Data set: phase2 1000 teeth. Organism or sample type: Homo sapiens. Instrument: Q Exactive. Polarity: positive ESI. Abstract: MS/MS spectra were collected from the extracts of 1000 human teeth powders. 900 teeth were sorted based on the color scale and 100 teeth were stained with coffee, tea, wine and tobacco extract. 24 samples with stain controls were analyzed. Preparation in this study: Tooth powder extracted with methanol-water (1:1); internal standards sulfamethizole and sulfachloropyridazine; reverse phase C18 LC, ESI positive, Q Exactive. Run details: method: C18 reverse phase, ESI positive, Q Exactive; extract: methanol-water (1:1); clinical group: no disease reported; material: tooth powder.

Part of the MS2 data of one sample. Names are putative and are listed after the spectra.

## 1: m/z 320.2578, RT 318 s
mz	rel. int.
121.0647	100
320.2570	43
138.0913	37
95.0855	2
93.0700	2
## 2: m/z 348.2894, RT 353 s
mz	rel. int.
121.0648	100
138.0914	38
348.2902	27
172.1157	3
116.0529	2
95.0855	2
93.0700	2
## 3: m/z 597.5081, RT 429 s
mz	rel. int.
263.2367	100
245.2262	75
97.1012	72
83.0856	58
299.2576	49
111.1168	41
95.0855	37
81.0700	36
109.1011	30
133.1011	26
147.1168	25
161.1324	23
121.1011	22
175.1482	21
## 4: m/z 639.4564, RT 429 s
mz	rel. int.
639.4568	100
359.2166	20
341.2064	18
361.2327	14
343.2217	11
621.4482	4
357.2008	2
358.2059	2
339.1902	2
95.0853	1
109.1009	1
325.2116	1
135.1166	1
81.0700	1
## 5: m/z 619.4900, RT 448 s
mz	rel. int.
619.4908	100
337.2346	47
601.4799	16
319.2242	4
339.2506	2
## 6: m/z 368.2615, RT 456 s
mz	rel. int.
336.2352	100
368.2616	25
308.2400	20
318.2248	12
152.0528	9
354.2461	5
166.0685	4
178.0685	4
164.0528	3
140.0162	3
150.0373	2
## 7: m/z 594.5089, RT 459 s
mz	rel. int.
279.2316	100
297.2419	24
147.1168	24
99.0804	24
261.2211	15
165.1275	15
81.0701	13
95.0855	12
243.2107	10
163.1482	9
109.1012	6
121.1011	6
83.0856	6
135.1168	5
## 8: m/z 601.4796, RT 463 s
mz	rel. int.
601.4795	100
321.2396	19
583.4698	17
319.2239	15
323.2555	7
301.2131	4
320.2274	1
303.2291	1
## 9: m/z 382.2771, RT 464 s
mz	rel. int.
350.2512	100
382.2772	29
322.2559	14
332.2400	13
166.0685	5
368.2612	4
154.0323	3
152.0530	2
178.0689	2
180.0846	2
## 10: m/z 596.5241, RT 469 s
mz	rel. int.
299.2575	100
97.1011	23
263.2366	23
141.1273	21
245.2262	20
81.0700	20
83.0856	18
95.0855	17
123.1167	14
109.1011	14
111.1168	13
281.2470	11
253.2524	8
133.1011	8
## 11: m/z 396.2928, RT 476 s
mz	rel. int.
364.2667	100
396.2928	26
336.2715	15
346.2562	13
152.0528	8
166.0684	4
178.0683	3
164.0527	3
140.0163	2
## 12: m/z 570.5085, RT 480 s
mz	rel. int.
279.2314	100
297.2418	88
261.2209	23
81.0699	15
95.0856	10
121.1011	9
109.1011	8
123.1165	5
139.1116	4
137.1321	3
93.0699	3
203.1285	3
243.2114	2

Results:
1 (320.2578): C20H33NO2, [M+H]+, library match (level 2). SMILES CCCCCCCCCCCC(=O)NCCc1ccc(O)cc1 Branching and double-bond position are not determined by this spectrum.
Assigned peaks: m/z 93.0700 C7H9+; m/z 95.0855 C7H11+; m/z 121.0647 C8H9O+ (C12H25NO lost); m/z 138.0913 C8H12NO+ (C12H22O lost); m/z 320.2570 C20H34NO2+ precursor
2 (348.2894): C22H37NO2, [M+H]+, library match (level 2). SMILES C(CCCCCCCCCC)CCC(=O)NCCc1ccc(O)cc1 Branching and double-bond position are not determined by this spectrum.
Assigned peaks: m/z 93.0700 C7H9+; m/z 95.0855 C7H11+; m/z 121.0648 C8H9O+; m/z 138.0914 C8H12NO+; m/z 348.2902 C22H38NO2+ precursor
3 (597.5081): Composition C36H69O6+; not identified further. Class: Fatty Acyls.
Assigned peaks: m/z 81.0700 C6H9+; m/z 83.0856 C6H11+; m/z 95.0855 C7H11+; m/z 97.1012 C7H13+; m/z 109.1011 C8H13+; m/z 111.1168 C8H15+; m/z 121.1011 C9H13+; m/z 133.1011 C10H13+; m/z 147.1168 C11H15+; m/z 161.1324 C12H17+; m/z 175.1482 C13H19+; m/z 245.2262 C18H29+; m/z 263.2367 C18H31O+; m/z 299.2576 C18H35O3+
4 (639.4564): Level 4: C35H62N2O8 | [M+H]+.
Assigned peaks: m/z 95.0853 C7H11+; m/z 339.1902 C17H27N2O5+; m/z 341.2064 C17H29N2O5+; m/z 343.2217 C17H31N2O5+; m/z 357.2008 C17H29N2O6+; m/z 359.2166 C17H31N2O6+; m/z 361.2327 C17H33N2O6+; m/z 621.4482 C35H61N2O7+ (H2O lost); m/z 639.4568 C35H63N2O8+ precursor
5 (619.4900): Composition C36H68NaO6+; not identified further.
Assigned peaks: m/z 319.2242 C18H32NaO3+; m/z 337.2346 C18H34NaO4+; m/z 601.4799 C36H66NaO5+ (H2O lost); m/z 619.4908 C36H68NaO6+ precursor
6 (368.2615): C21H38NO2S+; most likely C21H37NO2S as [M+H]+. No structure assigned.
Assigned peaks: m/z 152.0528 C8H10NS+; m/z 166.0685 C9H12NS+; m/z 308.2400 C19H34NS+ (C2H4O2 lost); m/z 318.2248 C20H32NS+ (CH6O2 lost); m/z 336.2352 C20H34NOS+ (CH4O lost); m/z 354.2461 C20H36NO2S+ (CH2 lost); m/z 368.2616 C21H38NO2S+ precursor
Ranked candidates for C21H37NO2S [M+H]+: CCCCCCCCCCCCCCCc1sc(C)nc1C(=O)OC (in silico): 0.15; CCCCCCCCCCCCCCCCc1scnc1C(=O)OC (in silico): 0.06; methyl 2-amino-5-pentadecylthiophene-3-carboxylate, CCCCCCCCCCCCCCCc1cc(C(=O)OC)c(N)s1: 0.04; none of these: 0.75
7 (594.5089): C36H68NO5+; most likely C36H64O5 as [M+NH4]+. No structure assigned. Class: Fatty Acyls.
Assigned peaks: m/z 81.0701 C6H9+; m/z 83.0856 C6H11+; m/z 95.0855 C7H11+; m/z 99.0804 C6H11O+; m/z 109.1012 C8H13+; m/z 121.1011 C9H13+; m/z 135.1168 C10H15+; m/z 147.1168 C11H15+; m/z 163.1482 C12H19+; m/z 165.1275 C11H17O+; m/z 243.2107 C18H27+; m/z 261.2211 C18H29O+; m/z 279.2316 C18H31O2+; m/z 297.2419 C18H33O3+
8 (601.4796): C36H66NaO5+; most likely C36H66O5 as [M+Na]+. No structure assigned.
Assigned peaks: m/z 301.2131 C18H30NaO2+; m/z 303.2291 C18H32NaO2+; m/z 319.2239 C18H32NaO3+; m/z 321.2396 C18H34NaO3+; m/z 323.2555 C18H36NaO3+; m/z 583.4698 C36H64NaO4+ (H2O lost); m/z 601.4795 C36H66NaO5+ precursor
9 (382.2771): C22H40NO2S+; most likely C22H39NO2S as [M+H]+. No structure assigned.
Assigned peaks: m/z 166.0685 C9H12NS+; m/z 322.2559 C20H36NS+ (C2H4O2 lost); m/z 332.2400 C21H34NS+ (CH6O2 lost); m/z 350.2512 C21H36NOS+ (CH4O lost); m/z 368.2612 C21H38NO2S+ (CH2 lost); m/z 382.2772 C22H40NO2S+ precursor
10 (596.5241): C36H70NO5+; most likely C36H66O5 as [M+NH4]+. No structure assigned.
Assigned peaks: m/z 81.0700 C6H9+; m/z 83.0856 C6H11+; m/z 95.0855 C7H11+; m/z 97.1011 C7H13+; m/z 109.1011 C8H13+; m/z 111.1168 C8H15+; m/z 123.1167 C9H15+; m/z 133.1011 C10H13+; m/z 141.1273 C9H17O+; m/z 245.2262 C18H29+; m/z 253.2524 C17H33O+; m/z 263.2366 C18H31O+; m/z 281.2470 C18H33O2+; m/z 299.2575 C18H35O3+
11 (396.2928): C23H42NO2S+; most likely C23H41NO2S as [M+H]+. No structure assigned.
Assigned peaks: m/z 152.0528 C8H10NS+; m/z 336.2715 C21H38NS+ (C2H4O2 lost); m/z 346.2562 C22H36NS+ (CH6O2 lost); m/z 364.2667 C22H38NOS+ (CH4O lost); m/z 396.2928 C23H42NO2S+ precursor
12 (570.5085): C34H68NO5+; most likely C34H64O5 as [M+NH4]+. No structure assigned.
Assigned peaks: m/z 81.0699 C6H9+; m/z 95.0856 C7H11+; m/z 109.1011 C8H13+; m/z 121.1011 C9H13+; m/z 123.1165 C9H15+; m/z 261.2209 C18H29O+; m/z 279.2314 C18H31O2+; m/z 297.2418 C18H33O3+
